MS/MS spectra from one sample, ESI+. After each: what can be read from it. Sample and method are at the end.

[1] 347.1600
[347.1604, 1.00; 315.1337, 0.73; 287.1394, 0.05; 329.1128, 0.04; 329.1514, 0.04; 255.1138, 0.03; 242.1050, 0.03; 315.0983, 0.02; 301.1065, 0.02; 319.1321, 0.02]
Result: Peaks explained: 329.1514 C18H21N2O4+, 315.1337 C17H19N2O4+, 287.1394 C16H19N2O3+. C18H23N2O5+; most likely C18H22N2O5 as [M+H]+. No structure assigned. Confidence 0.91. RT = 4.9 min

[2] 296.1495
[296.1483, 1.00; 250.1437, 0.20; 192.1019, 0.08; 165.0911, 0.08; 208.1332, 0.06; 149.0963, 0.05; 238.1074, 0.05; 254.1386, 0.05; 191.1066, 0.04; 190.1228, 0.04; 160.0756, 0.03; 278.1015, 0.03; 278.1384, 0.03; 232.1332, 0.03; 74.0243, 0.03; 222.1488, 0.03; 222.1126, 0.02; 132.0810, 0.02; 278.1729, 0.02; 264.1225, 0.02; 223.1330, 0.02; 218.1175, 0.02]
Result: No confident match or formula. RT = 5.0 min

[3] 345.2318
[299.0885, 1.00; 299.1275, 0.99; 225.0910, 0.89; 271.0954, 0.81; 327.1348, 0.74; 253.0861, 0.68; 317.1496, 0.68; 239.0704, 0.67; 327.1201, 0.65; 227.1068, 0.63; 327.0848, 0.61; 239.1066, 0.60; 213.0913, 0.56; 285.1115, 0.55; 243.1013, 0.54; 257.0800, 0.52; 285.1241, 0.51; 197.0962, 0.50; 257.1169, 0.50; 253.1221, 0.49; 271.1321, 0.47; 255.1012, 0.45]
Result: Unassigned. RT = 5.0 min

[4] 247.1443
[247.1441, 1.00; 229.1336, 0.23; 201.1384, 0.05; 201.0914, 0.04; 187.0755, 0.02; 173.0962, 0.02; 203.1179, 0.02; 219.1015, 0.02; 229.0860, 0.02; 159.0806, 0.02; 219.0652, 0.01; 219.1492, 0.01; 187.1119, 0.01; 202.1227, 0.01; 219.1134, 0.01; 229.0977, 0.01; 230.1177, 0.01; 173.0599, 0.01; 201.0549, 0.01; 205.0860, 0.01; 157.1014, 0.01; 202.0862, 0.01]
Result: Assigned ions: 229.1336 C14H17N2O+, 201.0914 C13H13O2+, 187.0755 C12H11O2+, 173.0962 C12H13O+. The ion is C14H19N2O2+. Confidence 0.98. RT = 5.0 min

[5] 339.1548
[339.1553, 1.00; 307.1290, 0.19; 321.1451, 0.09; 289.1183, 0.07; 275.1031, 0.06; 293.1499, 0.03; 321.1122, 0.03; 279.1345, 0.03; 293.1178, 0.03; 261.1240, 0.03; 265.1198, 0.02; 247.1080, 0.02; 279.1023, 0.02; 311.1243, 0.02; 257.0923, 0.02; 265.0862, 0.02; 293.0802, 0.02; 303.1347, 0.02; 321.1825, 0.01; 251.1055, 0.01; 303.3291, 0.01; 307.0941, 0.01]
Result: The ion is C16H23N2O6+. Another ion of the same compound would help confirm this. Confidence 0.96. RT = 5.1 min

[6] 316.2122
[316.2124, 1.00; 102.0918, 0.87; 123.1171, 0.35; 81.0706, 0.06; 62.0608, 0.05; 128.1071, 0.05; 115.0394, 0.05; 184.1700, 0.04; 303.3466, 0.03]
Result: Assigned ions: 123.1171 C9H15+, 102.0918 C5H12NO+, 81.0706 C6H9+. C16H30NO5+; most likely C16H29NO5 as [M+H]+. No structure assigned. Class: Fatty Acyls. Confidence 0.90. RT = 5.1 min.
Candidates for C16H29NO5 [M+H]+, with the chance of each: COC(=O)CCC(=O)OCCN1C(C)(C)CC(O)CC1(C)C 0.11 | CC1(C)CC(OC(=O)CCCC(=O)O)CC(C)(C)N1CCO (in silico) 0.03 | COC(=O)CCC(=O)OC1CC(C)(C)N(CCO)C(C)(C)C1 (in silico) 0.03 | none of these 0.83

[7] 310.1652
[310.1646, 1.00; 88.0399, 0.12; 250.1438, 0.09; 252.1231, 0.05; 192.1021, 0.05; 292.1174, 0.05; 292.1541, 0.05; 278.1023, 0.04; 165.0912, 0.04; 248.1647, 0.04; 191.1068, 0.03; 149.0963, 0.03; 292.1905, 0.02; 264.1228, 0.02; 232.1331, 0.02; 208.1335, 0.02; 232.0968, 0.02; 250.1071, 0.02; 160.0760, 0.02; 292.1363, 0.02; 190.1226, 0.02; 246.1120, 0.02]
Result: Fragment formulas: 252.1231 C13H18NO4+, 250.1438 C14H20NO3+, 192.1021 C11H14NO2+, 88.0399 C3H6NO2+. The ion is C16H24NO5+. Confidence 1.00. RT = 5.1 min

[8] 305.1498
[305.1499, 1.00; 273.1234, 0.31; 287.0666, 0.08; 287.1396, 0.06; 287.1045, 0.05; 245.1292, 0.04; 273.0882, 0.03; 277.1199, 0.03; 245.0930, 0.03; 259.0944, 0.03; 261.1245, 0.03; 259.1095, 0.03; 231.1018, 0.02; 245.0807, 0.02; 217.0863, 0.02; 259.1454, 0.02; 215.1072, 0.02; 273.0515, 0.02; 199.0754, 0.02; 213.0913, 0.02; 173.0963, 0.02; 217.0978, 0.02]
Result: Fragment formulas: 287.1396 C16H19N2O3+, 277.1199 C14H17N2O4+, 273.1234 C15H17N2O3+, 261.1245 C14H17N2O3+, 245.1292 C14H17N2O2+, 245.0930 C13H13N2O3+. The ion is C16H21N2O4+. Confidence 0.99. RT = 5.1 min

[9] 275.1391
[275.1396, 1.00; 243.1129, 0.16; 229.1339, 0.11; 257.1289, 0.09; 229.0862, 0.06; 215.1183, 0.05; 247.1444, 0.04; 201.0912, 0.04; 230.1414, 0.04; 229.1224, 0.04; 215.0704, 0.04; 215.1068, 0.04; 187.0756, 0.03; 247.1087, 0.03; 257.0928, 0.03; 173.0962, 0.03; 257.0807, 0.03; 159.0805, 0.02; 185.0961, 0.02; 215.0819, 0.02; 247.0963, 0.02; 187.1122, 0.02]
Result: Fragments: 243.1129 C14H15N2O2+, 229.1339 C14H17N2O+. The ion is C15H19N2O3+. Confidence 0.99. RT = 5.2 min

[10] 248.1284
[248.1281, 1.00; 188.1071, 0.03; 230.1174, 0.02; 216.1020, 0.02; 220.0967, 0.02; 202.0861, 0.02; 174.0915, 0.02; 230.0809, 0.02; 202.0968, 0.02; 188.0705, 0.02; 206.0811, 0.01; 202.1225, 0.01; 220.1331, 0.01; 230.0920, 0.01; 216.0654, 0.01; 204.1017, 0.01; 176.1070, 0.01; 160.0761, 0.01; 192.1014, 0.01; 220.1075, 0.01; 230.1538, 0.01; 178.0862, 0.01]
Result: Fragments: 230.1174 C14H16NO2+, 220.0967 C12H14NO3+, 216.1020 C13H14NO2+, 202.0861 C12H12NO2+, 188.1071 C12H14NO+, 174.0915 C11H12NO+. The ion is C14H18NO3+. Confidence 0.99. RT = 5.2 min

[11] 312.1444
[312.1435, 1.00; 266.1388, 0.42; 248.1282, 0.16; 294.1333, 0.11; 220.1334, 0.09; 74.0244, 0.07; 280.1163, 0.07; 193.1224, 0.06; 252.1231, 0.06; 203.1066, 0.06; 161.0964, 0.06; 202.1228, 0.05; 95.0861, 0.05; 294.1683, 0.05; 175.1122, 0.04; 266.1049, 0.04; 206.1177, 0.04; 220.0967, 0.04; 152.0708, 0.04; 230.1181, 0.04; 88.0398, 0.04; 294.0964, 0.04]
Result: Peaks explained: 294.1333 C15H20NO5+, 266.1388 C14H20NO4+, 248.1282 C14H18NO3+. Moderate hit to 3-Pyrrolidineacetic acid, 2-carboxy-4-[(1Z,3E,5R)-5-carboxy-1-methyl-1,3-hexadien-1-yl]-, (2S,3S,4S)-, CC(=CC=CC(C)C(=O)O)C1CNC(C(=O)O)C1CC(=O)O; C15H21NO6 as [M+H]+. The formula is firmer than the structure. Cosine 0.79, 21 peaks. RT = 5.2 min

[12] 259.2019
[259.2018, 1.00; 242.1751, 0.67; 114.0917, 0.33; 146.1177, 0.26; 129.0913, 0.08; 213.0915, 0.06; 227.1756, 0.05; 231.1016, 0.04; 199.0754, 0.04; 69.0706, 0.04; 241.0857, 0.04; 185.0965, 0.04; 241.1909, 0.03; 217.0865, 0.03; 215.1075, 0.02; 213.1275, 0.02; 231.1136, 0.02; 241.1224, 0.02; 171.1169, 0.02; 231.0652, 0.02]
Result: Assigned ions: 242.1751 C13H24NO3+, 146.1177 C7H16NO2+, 114.0917 C6H12NO+. C13H27N2O3+; most likely C13H26N2O3 as [M+H]+. No structure assigned. Class: Fatty Acyls. Confidence 0.95. RT = 5.2 min.
Candidates for C13H26N2O3 [M+H]+, with the chance of each: methyl 6-(6-aminohexanoylamino)hexanoate, COC(=O)CCCCCNC(=O)CCCCCN (in silico) 0.21 | none of these 0.79

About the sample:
Listed for the study as a whole: Synechococcus, environmental samples
Acquired on: Orbitrap QExactive HF
Study design: Interlaboratory comparison of LC-MS/MS analysis of marine dissolved organic matter and algal extracts. Samples include algal extract, a marine DOM mixture, and their mixtures at different ratios, with blanks and QC.
Preparation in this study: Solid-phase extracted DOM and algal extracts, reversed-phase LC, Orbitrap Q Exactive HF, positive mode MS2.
Sample: material: marine DOM
Data set: DOM Interlab-LCMS 2021 - lab15
Accession: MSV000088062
